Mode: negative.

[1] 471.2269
59.014 = 342 C2H3O2-
86.024 = 39
96.960 = 742
157.061 = 50 C6H9N2O3-
205.160 = 68 C14H21O-
219.140 = 40
233.191 = 48 C16H25O-
277.181 = 1000 C17H25O3- loss of C6H11ClN2O3
370.309 = 36
435.250 = 799 C23H35N2O6- loss of HCl
Interpretation: C23H36ClN2O6-; most likely C23H36N2O6 as [M+Cl]-. No structure assigned. Likely class: Carboxylic acids and derivatives. RT = 9.8 min CE 35.
Candidates for C23H36N2O6 [M+Cl]-, with the chance of each: CC(C)(C)c1cc(CCC(=O)OCCNC(=O)C(=O)NCCO)cc(C(C)(C)C)c1O (in silico) 21%; other 79%

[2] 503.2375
52.917 = 34
59.014 = 211 C2H3O2-
61.988 = 78
65.003 = 34
70.925 = 35
77.897 = 32
86.024 = 63 C3H4NO2-
102.056 = 204 C4H8NO2-
178.984 = 33
195.038 = 71 C6H8N2NaO4-
197.054 = 456 C6H10N2NaO4-
205.160 = 58 C14H21O-
211.070 = 48 C7H12N2NaO4-
223.269 = 32
239.064 = 87 C8H12N2NaO5-
248.927 = 37
263.816 = 39
277.181 = 615 C17H25O3-
299.163 = 594 C17H24NaO3-
320.223 = 67 C19H30NO3- loss of C5H6NNaO5
435.251 = 185
457.232 = 1000 C23H34N2NaO6- loss of CH2O2
471.510 = 42
Interpretation: The ion is C24H36N2NaO8-. Likely class: Carboxylic acids and derivatives. Another ion of the same compound would help confirm this. RT = 9.8 min CE 35.

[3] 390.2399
100.076 = 25 C5H10NO-
175.015 = 116
232.085 = 21 C12H12N2O3-•
233.093 = 6 C12H13N2O3- loss of C9H19NO
248.104 = 57 C12H14N3O3- loss of C9H18O
255.233 = 13
288.172 = 5
289.155 = 10 C16H21N2O3- loss of C5H11NO
305.175 = 56 C18H25O4- loss of C3H7N3
372.229 = 88 C21H30N3O3- loss of H2O
390.240 = 1000 C21H32N3O4- (precursor)
Interpretation: C21H32N3O4-; most likely C21H33N3O4 as [M-H]-. No structure assigned. RT = 9.9 min CE 35.
Candidates for C21H33N3O4 [M-H]-, with the chance of each: CC(C)(C)C(=O)Nc1cc(NC(=O)C(C)(C)C)c(O)c(NC(=O)C(C)(C)C)c1 (in silico) 14%; CC(C)(C)NC(=O)c1cc(NC(=O)C(C)(C)C)c(O)c(NC(=O)C(C)(C)C)c1 6%; CC(C)(C)NC(=O)c1cc(NC(=O)C(C)(C)C)cc(NC(=O)C(C)(C)C)c1O 3%; other 77%

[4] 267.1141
79.957 = 45
80.075 = 9
96.960 = 27
98.956 = 78
98.964 = 13
100.933 = 18
120.045 = 15
134.061 = 15
179.144 = 39
195.093 = 16
208.076 = 31 C14H10NO- loss of C2H5NO
209.072 = 187 C13H9N2O- loss of C3H6O
220.909 = 10
223.087 = 190 C14H11N2O- loss of C2H4O
223.134 = 53
224.095 = 74 C14H12N2O-•
224.108 = 31 C15H14NO- loss of HNCO
237.066 = 25 C14H9N2O2- loss of C2H6
239.083 = 8
239.119 = 20
251.083 = 65 C15H11N2O2- loss of CH4
252.090 = 523 C15H12N2O2-•
252.286 = 8
267.114 = 1000 C16H15N2O2- (precursor)
Interpretation: C16H15N2O2-; most likely C16H16N2O2 as [M-H]-. No structure assigned. RT = 9.9 min CE 35.
Candidates for C16H16N2O2 [M-H]-, with the chance of each: CC1=CC(C)=NC1=C1C(=O)C(c2[nH]c(C)cc2C)C1=O 24%; CC1=CC(C)N2C(=O)C3=C4C(C)=CC(C)N4C(=O)C3=C12 14%; C=C1C=C(C)c2cc3c(C)cc(O)nc3c(O)c2N1C 4%; other 58%

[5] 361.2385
59.014 = 55 C2H3O2-
79.048 = 39
81.034 = 35
83.050 = 172 C5H7O-
96.960 = 47
106.085 = 37
109.066 = 71 C7H9O-
154.181 = 36
155.107 = 57 C9H15O2-
171.103 = 122 C9H15O3- loss of C13H18O
173.100 = 50
200.829 = 37
206.839 = 42
219.106 = 49
235.134 = 1000 C14H19O3- loss of C8H14O
245.154 = 52 C16H21O2- loss of C6H12O2
279.195 = 36
297.243 = 268
343.227 = 133 C22H31O3- loss of H2O
361.241 = 150 C22H33O4- (precursor)
Interpretation: C22H33O4-; most likely C22H34O4 as [M-H]-. No structure assigned. RT = 10.0 min CE 35.
Candidates for C22H34O4 [M-H]-, with the chance of each: C=CC1CC(=O)C(CC=CCCCC(=O)O)C1C=CC(O)CCCCC 13%; O=C(O)CCCC=CCC1C2CCC(O2)C1C=CC(O)C1CCCCC1 4%; other 83%

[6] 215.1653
50.025 = 178
55.028 = 149
58.964 = 157
59.014 = 1000 C2H3O2- loss of C10H20O
71.094 = 173
72.095 = 167
78.031 = 183
79.987 = 186
83.114 = 147
91.907 = 157
128.126 = 160
141.128 = 410 C9H17O- loss of C3H6O2
187.133 = 274 C10H19O3- loss of C2H4
211.005 = 179
215.165 = 235 C12H23O3- (precursor)
Interpretation: The ion is C12H23O3-. RT = 10.1 min CE 35.

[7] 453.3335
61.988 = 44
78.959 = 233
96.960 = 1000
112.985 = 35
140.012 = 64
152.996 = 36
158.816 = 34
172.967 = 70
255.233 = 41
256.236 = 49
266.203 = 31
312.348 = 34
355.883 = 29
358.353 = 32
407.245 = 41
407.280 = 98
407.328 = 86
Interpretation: No confident match or formula. RT = 10.1 min CE 35.

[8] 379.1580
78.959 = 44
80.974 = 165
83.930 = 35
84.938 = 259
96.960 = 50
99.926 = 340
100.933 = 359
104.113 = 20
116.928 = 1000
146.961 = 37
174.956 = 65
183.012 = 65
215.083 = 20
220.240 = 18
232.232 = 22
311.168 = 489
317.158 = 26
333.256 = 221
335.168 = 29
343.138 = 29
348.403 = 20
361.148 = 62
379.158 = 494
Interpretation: Not annotated. RT = 10.2 min CE 35.

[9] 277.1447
79.957 = 154
81.953 = 233
121.029 = 380 C7H5O2- loss of C9H16O2
127.113 = 706 C8H15O- loss of C8H6O3
134.037 = 1000 C8H6O2-•
140.113 = 121
205.160 = 287 C14H21O- loss of C2O3
233.155 = 143 C15H21O2- loss of CO2
277.144 = 359 C16H21O4- (precursor)
Interpretation: C16H21O4-; most likely C16H22O4 as [M-H]-. No structure assigned. Likely class: Benzene and substituted derivatives. RT = 10.2 min CE 35.
Candidates for C16H22O4 [M-H]-, with the chance of each: Octyl hydrogen phthalate, CCCCCCCCOC(=O)c1ccccc1C(=O)O 21%; MEHP, CCCCC(CC)COC(=O)c1ccccc1C(=O)O 16%; other 63%

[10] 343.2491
56.927 = 11
99.081 = 14
113.097 = 14
127.113 = 16
141.128 = 14
287.222 = 13
297.243 = 165 C18H33O3- loss of CH2O2
313.239 = 33
315.254 = 1000 C18H35O4- loss of CO
343.249 = 76 C19H35O5- (precursor)
Interpretation: The ion is C19H35O5-. Likely class: Fatty Acyls. RT = 10.2 min CE 35.

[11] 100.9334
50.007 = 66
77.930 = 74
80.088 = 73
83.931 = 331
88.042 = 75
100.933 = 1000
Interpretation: No annotation. RT = 10.2 min CE 35.

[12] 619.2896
57.992 = 24
59.014 = 38
62.015 = 25
78.959 = 454 O3P-
96.969 = 88 H2O4P-
101.025 = 25
108.932 = 28
132.905 = 32
150.017 = 25
152.995 = 1000 C3H6O5P-
169.792 = 29
194.888 = 24
205.196 = 42 C15H25-
222.057 = 26
223.001 = 86 C6H8O7P-
241.012 = 541 C6H10O8P-
259.023 = 26
259.243 = 88 C19H31-
268.976 = 32
277.180 = 28
303.233 = 642 C20H31O2-
309.864 = 26
315.048 = 144 C9H16O10P-
414.697 = 26
529.994 = 25
557.963 = 28
568.944 = 29
619.288 = 443 C29H48O12P- (precursor)
Interpretation: LPI 20:4, C29H49O12P, [M-H]-; lysophosphatidylinositol by its class-specific fragments. RT = 10.2 min CE 35.

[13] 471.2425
79.957 = 36
96.960 = 980 HO4S-
149.953 = 35
149.962 = 32
149.971 = 36
149.980 = 55
149.988 = 64
149.997 = 54
150.005 = 37
471.242 = 1000 C24H39O7S- (precursor)
Interpretation: C24H39O7S-; most likely C24H40O7S as [M-H]-. No structure assigned. Likely class: Steroids and steroid derivatives. RT = 10.4 min CE 35.
Candidates for C24H40O7S [M-H]-, with the chance of each: Ursodeoxycholic acid 3-sulfate, CC(CCC(=O)O)C1CCC2C3C(O)CC4CC(OS(=O)(=O)O)CCC4(C)C3CCC12C 6%; 3-Ketopetromyzonol sulfate, CC(CCCOS(=O)(=O)O)C1CCC2C3C(O)CC4CC(=O)CCC4(C)C3CC(O)C12C 4%; CC(CCC(=O)O)C1CCC2C3CCC4CC(OS(=O)(=O)O)CCC4(C)C3CC(O)C12C 3%; other 87%

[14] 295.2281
57.034 = 6
59.014 = 23 C2H3O2-
97.065 = 5
113.097 = 21 C7H13O- loss of C11H18O2
123.118 = 6
125.097 = 5
171.102 = 187 C9H15O3- loss of C9H16
177.128 = 6
179.144 = 7
181.123 = 6
195.139 = 189 C12H19O2- loss of C6H12O
233.228 = 6
251.238 = 5
277.217 = 366 C18H29O2- loss of H2O
295.228 = 1000 C18H31O3- (precursor)
Interpretation: The ion is C18H31O3-. Likely class: Fatty Acyls. RT = 10.4 min CE 35.

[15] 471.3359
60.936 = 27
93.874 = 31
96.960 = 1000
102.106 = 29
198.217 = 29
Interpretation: No annotation. RT = 10.5 min CE 35.

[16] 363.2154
56.921 = 30
57.034 = 34
59.014 = 51 C2H3O2-
62.079 = 31
62.960 = 27
67.008 = 35
99.069 = 35
109.045 = 31
113.097 = 107 C7H13O-
114.949 = 34
168.112 = 28
171.103 = 143 C9H15O3- loss of C10H17NaO2
195.139 = 91 C12H19O2- loss of C7H13NaO3
213.990 = 33
214.084 = 32
237.149 = 43 C14H21O3- loss of C5H11NaO2
246.123 = 31
277.217 = 210 C18H29O2- loss of CH3NaO3
295.228 = 1000 C18H31O3- loss of CHNaO2
317.210 = 316 C18H30NaO3- loss of CH2O2
363.215 = 119 C19H32NaO5- (precursor)
Interpretation: The ion is C19H32NaO5-. Likely class: Fatty Acyls. Another ion of the same compound would help confirm this. RT = 10.5 min CE 35.

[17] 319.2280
59.014 = 578 C2H3O2-
71.014 = 47 C3H3O2-
83.050 = 37 C5H7O-
93.071 = 32 C7H9-
97.066 = 29 C6H9O-
99.081 = 102 C6H11O-
107.086 = 52 C8H11-
113.097 = 404 C7H13O-
117.071 = 44 C9H9-
121.102 = 314 C9H13- loss of C11H18O3
133.102 = 31 C10H13- loss of C10H18O3
139.113 = 77 C9H15O- loss of C11H16O2
147.118 = 76 C11H15- loss of C9H16O3
149.133 = 76 C11H17- loss of C9H14O3
151.149 = 31 C11H19- loss of C9H12O3
163.076 = 37 C10H11O2- loss of C10H20O
163.149 = 34 C12H19- loss of C8H12O3
167.107 = 82 C10H15O2- loss of C10H16O
175.149 = 757 C13H19- loss of C7H12O3
193.123 = 31 C12H17O2- loss of C8H14O
203.180 = 248 C15H23- loss of C5H8O3
205.123 = 32 C13H17O2- loss of C7H14O
219.139 = 766 C14H19O2- loss of C6H12O
221.155 = 38 C14H21O2- loss of C6H10O
257.227 = 930 C19H29- loss of CH2O3
275.238 = 90 C19H31O- loss of CO2
301.217 = 958 C20H29O2- loss of H2O
319.228 = 1000 C20H31O3- (precursor)
Interpretation: FA 20:4;O, C20H32O3, [M-H]- (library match). The places of the oxygens and of any double bond are not determined. Class: fatty acid. RT = 10.5 min CE 35.

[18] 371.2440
93.933 = 19
141.128 = 21
171.102 = 18
227.736 = 18
250.943 = 21
279.233 = 34
297.243 = 169 C18H33O3- loss of C2H2O3
313.238 = 23
315.254 = 1000 C18H35O4- loss of C2O2
343.249 = 78 C19H35O5- loss of CO
Interpretation: C20H35O6-; most likely C20H36O6 as [M-H]-. No structure assigned. RT = 10.5 min CE 35.

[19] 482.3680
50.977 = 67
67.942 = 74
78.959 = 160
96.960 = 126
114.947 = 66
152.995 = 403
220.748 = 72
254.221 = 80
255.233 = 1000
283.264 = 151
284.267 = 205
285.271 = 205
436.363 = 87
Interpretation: Unknown. RT = 10.5 min CE 35.

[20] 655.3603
59.014 = 348 C2H3O2-
78.959 = 23
86.024 = 29
100.933 = 51
116.928 = 27
122.037 = 20
130.944 = 24
139.050 = 27
165.092 = 36
165.128 = 27
175.112 = 70 C12H15O-
177.091 = 108 C11H13O2-
191.108 = 24
193.123 = 184 C12H17O2-
205.160 = 67 C14H21O-
233.191 = 29
237.113 = 1000 C13H17O4-
277.181 = 315 C17H25O3-
279.233 = 36
306.134 = 169 C16H20NO5-
308.151 = 32
352.139 = 31
377.172 = 383 C19H25N2O6-
395.182 = 455 C19H27N2O7-
443.975 = 21
480.774 = 23
553.539 = 23
655.361 = 225 C36H51N2O9- (precursor)
Interpretation: The ion is C36H51N2O9-. Likely class: Carboxylic acids and derivatives. RT = 10.6 min CE 35.

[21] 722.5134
56.990 = 11
59.014 = 33
61.996 = 11
78.959 = 168 O3P-
94.995 = 11
95.910 = 10
109.981 = 12
140.011 = 73 C2H7NO4P-
196.038 = 63 C5H11NO5P-
205.196 = 28
217.263 = 11
227.201 = 22
239.238 = 53 C16H31O-
259.243 = 87 C19H31-
263.765 = 12
303.233 = 1000 C20H31O2-
418.273 = 53 C21H41NO5P-
436.283 = 123 C21H43NO6P-
463.665 = 11
576.901 = 14
583.449 = 11
674.188 = 12
697.208 = 15
722.513 = 91 C41H73NO7P- (precursor)
Interpretation: C41H73NO7P-; most likely C41H74NO7P as [M-H]-. No structure assigned. Likely class: Glycerophospholipids. RT = 10.6 min CE 35.

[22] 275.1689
71.066 = 29
79.957 = 1000
80.965 = 138 HO3S- loss of C14H26
82.040 = 31
119.988 = 60
152.144 = 31
158.931 = 31
275.168 = 536 C14H27O3S- (precursor)
Interpretation: C14H27O3S-; most likely C14H28O3S as [M-H]-. No structure assigned. Likely class: Organic sulfonic acids and derivatives. RT = 10.6 min CE 35.
Candidates for C14H28O3S [M-H]-, with the chance of each: tetradec-1-ene-1-sulfonic acid, CCCCCCCCCCCCC=CS(=O)(=O)O 44%; other 56%

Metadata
Species: Homo sapiens
Instrument: Thermo Fusion Tribrid Orbitrap
Material: colon biopsy
Clinical group: ulcerative colitis
Treatment: before FMT-AID
Run details: factor: Pre-FMT; chromatography: Reversed phase; ACQUITY UPLC CSH C18 (100 x 1 mm, 1.7 um); sample source: Biopsy
Dataset: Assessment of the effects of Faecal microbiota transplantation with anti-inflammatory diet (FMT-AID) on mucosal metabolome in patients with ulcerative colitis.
